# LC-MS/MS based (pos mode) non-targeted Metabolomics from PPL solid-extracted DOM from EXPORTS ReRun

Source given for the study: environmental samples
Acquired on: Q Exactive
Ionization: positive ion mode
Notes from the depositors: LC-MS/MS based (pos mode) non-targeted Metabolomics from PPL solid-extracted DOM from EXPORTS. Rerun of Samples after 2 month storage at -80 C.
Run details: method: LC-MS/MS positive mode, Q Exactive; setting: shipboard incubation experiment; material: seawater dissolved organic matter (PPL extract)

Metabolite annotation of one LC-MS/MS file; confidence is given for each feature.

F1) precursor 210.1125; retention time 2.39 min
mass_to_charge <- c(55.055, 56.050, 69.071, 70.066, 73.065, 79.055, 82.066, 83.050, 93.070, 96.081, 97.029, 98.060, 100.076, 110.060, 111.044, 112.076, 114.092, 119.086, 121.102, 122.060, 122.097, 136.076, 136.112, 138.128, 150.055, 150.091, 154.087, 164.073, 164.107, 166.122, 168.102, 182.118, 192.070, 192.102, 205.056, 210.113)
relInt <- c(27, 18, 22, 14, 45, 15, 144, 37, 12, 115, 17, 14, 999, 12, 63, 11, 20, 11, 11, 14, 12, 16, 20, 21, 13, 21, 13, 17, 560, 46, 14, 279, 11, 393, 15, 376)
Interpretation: Composition C11H16NO3+; not identified further.
Peak formulas, by exact mass: 210.113: C11H16NO3+ (precursor) | 192.102: C11H14NO2+ (loss of H2O) | 182.118: C10H16NO2+ (loss of CO) | 166.122: C10H16NO+ (loss of CO2) | 164.107: C10H14NO+ (loss of CH2O2) | 111.044: C6H7O2+ (loss of C5H9NO) | 100.076: C5H10NO+ | 96.081: C6H10N+ | 82.066: C5H8N+ | 73.065: C4H9O+

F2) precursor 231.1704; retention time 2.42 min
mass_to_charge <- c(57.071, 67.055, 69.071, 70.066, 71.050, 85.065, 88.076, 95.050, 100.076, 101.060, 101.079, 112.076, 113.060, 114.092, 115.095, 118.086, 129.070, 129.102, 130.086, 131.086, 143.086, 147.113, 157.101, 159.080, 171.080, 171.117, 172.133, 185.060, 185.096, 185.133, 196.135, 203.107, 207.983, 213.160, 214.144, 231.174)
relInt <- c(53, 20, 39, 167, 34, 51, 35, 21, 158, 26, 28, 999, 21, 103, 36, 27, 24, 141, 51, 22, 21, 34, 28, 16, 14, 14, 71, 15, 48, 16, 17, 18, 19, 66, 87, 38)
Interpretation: Composition C11H23N2O3+; not identified further.
Peak formulas, by exact mass: 214.144: C11H20NO3+ (loss of NH3) | 213.160: C11H21N2O2+ (loss of H2O) | 172.133: C9H18NO2+ (loss of C2H5NO) | 130.086: C6H12NO2+ | 129.102: C6H13N2O+ | 114.092: C6H12NO+ | 112.076: C6H10NO+ | 100.076: C5H10NO+ | 85.065: C5H9O+ | 70.066: C4H8N+ | 57.071: C4H9+

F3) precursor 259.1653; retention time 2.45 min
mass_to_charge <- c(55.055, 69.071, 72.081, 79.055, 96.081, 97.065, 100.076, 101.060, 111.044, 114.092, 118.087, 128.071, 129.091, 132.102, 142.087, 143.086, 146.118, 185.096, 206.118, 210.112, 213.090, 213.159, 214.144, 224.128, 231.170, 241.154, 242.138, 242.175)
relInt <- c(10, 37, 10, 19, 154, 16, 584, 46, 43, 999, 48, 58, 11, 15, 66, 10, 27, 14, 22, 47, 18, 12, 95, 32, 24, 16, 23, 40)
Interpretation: Ion C12H23N2O4+, likely [M+H]+ of C12H22N2O4; structure open.
Ranked candidates for C12H22N2O4 [M+H]+: NC(=O)CCCCC(=O)NCCCCCC(=O)O (in silico): 11% | not listed: 89%
Peak formulas, by exact mass: 214.144: C11H20NO3+ (loss of CH3NO) | 210.112: C11H16NO3+ (loss of CH7NO) | 142.087: C7H12NO2+ | 128.071: C6H10NO2+ | 118.087: C5H12NO2+ | 114.092: C6H12NO+ | 111.044: C6H7O2+ | 101.060: C5H9O2+ | 100.076: C5H10NO+ | 96.081: C6H10N+

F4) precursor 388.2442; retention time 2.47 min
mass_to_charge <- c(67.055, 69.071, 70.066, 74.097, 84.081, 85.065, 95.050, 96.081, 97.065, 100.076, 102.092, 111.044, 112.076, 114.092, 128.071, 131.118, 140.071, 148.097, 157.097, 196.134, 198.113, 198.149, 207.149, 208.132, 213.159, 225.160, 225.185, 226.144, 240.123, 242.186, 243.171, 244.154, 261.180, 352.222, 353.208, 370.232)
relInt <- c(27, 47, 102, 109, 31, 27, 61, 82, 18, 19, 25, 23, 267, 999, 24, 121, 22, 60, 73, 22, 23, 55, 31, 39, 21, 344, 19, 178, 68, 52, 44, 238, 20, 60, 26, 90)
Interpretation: Ion C18H34N3O6+, likely [M+H]+ of C18H33N3O6; structure open.
Peak formulas, by exact mass: 244.154: C12H22NO4+ | 243.171: C12H23N2O3+ | 226.144: C12H20NO3+ | 225.160: C12H21N2O2+ | 198.149: C11H20NO2+ | 157.097: C7H13N2O2+ | 148.097: C6H14NO3+ | 131.118: C6H15N2O+ | 114.092: C6H12NO+ | 112.076: C6H10NO+ | 96.081: C6H10N+ | 95.050: C6H7O+ | 74.097: C4H12N+ | 70.066: C4H8N+ | 69.071: C5H9+

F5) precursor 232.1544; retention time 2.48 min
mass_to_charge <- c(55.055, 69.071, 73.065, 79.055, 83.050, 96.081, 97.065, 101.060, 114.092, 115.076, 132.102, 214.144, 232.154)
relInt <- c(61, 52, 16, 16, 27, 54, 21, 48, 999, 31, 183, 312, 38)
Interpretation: Composition C11H22NO4+; not identified further.
Peak formulas, by exact mass: 232.154: C11H22NO4+ (precursor) | 214.144: C11H20NO3+ (loss of H2O) | 132.102: C6H14NO2+ | 114.092: C6H12NO+ | 101.060: C5H9O2+ | 96.081: C6H10N+ | 69.071: C5H9+ | 55.055: C4H7+

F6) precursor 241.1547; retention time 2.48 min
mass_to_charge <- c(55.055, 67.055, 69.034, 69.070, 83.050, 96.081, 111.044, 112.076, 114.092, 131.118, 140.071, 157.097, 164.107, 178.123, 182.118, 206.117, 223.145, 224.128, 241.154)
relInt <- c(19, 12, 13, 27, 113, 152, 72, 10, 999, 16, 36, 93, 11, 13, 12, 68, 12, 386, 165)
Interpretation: Composition C12H21N2O3+; not identified further.
Peak formulas, by exact mass: 241.154: C12H21N2O3+ (precursor) | 224.128: C12H18NO3+ (loss of NH3) | 206.117: C12H16NO2+ (loss of H2O + NH3) | 157.097: C7H13N2O2+ (loss of C5H8O) | 114.092: C6H12NO+ | 111.044: C6H7O2+ | 96.081: C6H10N+ | 83.050: C5H7O+

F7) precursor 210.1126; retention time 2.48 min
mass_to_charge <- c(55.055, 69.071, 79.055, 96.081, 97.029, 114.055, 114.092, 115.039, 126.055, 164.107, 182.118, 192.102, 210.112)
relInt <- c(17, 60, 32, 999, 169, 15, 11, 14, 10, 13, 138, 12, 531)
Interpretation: Composition C11H16NO3+; not identified further.
Peak formulas, by exact mass: 210.112: C11H16NO3+ (precursor) | 182.118: C10H16NO2+ (loss of CO) | 97.029: C5H5O2+ | 96.081: C6H10N+ | 69.071: C5H9+

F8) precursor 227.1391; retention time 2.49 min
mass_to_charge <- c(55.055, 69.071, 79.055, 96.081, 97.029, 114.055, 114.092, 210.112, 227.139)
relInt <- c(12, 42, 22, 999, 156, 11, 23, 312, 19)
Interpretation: Composition C11H19N2O3+; not identified further.
Peak formulas, by exact mass: 227.139: C11H19N2O3+ (precursor) | 210.112: C11H16NO3+ (loss of NH3) | 97.029: C5H5O2+ | 96.081: C6H10N+ | 69.071: C5H9+

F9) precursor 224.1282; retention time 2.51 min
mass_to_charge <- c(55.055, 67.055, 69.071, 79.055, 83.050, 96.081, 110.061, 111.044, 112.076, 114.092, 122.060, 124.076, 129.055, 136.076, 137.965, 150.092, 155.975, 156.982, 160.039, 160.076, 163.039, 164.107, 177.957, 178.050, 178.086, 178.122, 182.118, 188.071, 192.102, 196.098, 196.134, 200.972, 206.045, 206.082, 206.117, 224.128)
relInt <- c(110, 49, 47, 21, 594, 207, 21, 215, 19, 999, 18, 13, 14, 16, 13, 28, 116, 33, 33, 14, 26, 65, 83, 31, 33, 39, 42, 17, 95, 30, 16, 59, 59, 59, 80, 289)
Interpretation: Composition C12H18NO3+; not identified further.
Peak formulas, by exact mass: 224.128: C12H18NO3+ (precursor) | 192.102: C11H14NO2+ (loss of CH4O) | 182.118: C10H16NO2+ (loss of C2H2O) | 114.092: C6H12NO+ | 111.044: C6H7O2+ | 96.081: C6H10N+ | 83.050: C5H7O+ | 69.071: C5H9+ | 67.055: C5H7+ | 55.055: C4H7+

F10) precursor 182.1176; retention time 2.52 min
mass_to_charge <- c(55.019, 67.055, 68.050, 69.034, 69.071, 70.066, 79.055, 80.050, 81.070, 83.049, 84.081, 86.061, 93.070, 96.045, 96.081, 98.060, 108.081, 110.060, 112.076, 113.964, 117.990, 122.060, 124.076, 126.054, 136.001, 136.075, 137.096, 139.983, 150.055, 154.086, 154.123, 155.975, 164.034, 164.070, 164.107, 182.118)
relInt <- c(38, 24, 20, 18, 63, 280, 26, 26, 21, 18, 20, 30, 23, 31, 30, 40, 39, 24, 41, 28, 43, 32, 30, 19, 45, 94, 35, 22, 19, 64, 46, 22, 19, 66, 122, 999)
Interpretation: Composition C10H16NO2+; not identified further.
Peak formulas, by exact mass: 182.118: C10H16NO2+ (precursor) | 164.107: C10H14NO+ (loss of H2O) | 154.123: C9H16NO+ (loss of CO) | 154.086: C8H12NO2+ (loss of C2H4) | 137.096: C9H13O+ (loss of CH3NO) | 136.075: C8H10NO+ (loss of C2H6O) | 124.076: C7H10NO+ (loss of C3H6O) | 122.060: C7H8NO+ (loss of C3H8O) | 112.076: C6H10NO+ (loss of C4H6O) | 110.060: C6H8NO+ (loss of C4H8O) | 108.081: C7H10N+ (loss of C3H6O2) | 98.060: C5H8NO+ (loss of C5H8O) | 96.081: C6H10N+ (loss of C4H6O2) | 96.045: C5H6NO+ (loss of C5H10O) | 93.070: C7H9+ (loss of C3H7NO2) | 86.061: C4H8NO+ (loss of C6H8O) | 84.081: C5H10N+ (loss of C5H6O2) | 83.049: C5H7O+ (loss of C5H9NO) | 81.070: C6H9+ | 80.050: C5H6N+ | 79.055: C6H7+ | 70.066: C4H8N+ | 69.071: C5H9+ | 69.034: C4H5O+ | 68.050: C4H6N+ | 67.055: C5H7+ | 55.019: C3H3O+

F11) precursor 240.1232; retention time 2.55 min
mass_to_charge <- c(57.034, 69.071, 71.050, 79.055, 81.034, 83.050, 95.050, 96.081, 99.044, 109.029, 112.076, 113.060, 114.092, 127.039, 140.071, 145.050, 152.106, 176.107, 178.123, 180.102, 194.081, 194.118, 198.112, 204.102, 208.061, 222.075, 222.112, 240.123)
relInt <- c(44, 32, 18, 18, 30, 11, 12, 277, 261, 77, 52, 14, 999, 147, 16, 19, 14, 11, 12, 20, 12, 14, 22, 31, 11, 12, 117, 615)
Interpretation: Composition C12H18NO4+; not identified further.
Peak formulas, by exact mass: 240.123: C12H18NO4+ (precursor) | 222.112: C12H16NO3+ (loss of H2O) | 127.039: C6H7O3+ | 114.092: C6H12NO+ | 112.076: C6H10NO+ | 109.029: C6H5O2+ | 99.044: C5H7O2+ | 96.081: C6H10N+ | 57.034: C3H5O+

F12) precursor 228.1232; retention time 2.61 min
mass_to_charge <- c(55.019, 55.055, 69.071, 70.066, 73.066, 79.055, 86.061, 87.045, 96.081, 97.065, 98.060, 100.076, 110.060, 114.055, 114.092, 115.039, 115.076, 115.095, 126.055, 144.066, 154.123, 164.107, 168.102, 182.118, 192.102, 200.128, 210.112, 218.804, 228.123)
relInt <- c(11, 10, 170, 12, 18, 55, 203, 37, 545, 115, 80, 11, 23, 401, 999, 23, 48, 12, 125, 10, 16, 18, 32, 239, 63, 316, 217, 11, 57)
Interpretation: Composition C11H18NO4+; not identified further. Class: Fatty Acyls.
Peak formulas, by exact mass: 228.123: C11H18NO4+ (precursor) | 210.112: C11H16NO3+ (loss of H2O) | 200.128: C10H18NO3+ (loss of CO) | 192.102: C11H14NO2+ (loss of 2 H2O) | 182.118: C10H16NO2+ (loss of CH2O2) | 126.055: C6H8NO2+ | 115.076: C6H11O2+ | 114.092: C6H12NO+ | 114.055: C5H8NO2+ | 98.060: C5H8NO+ | 97.065: C6H9O+ | 96.081: C6H10N+ | 86.061: C4H8NO+ | 79.055: C6H7+ | 69.071: C5H9+
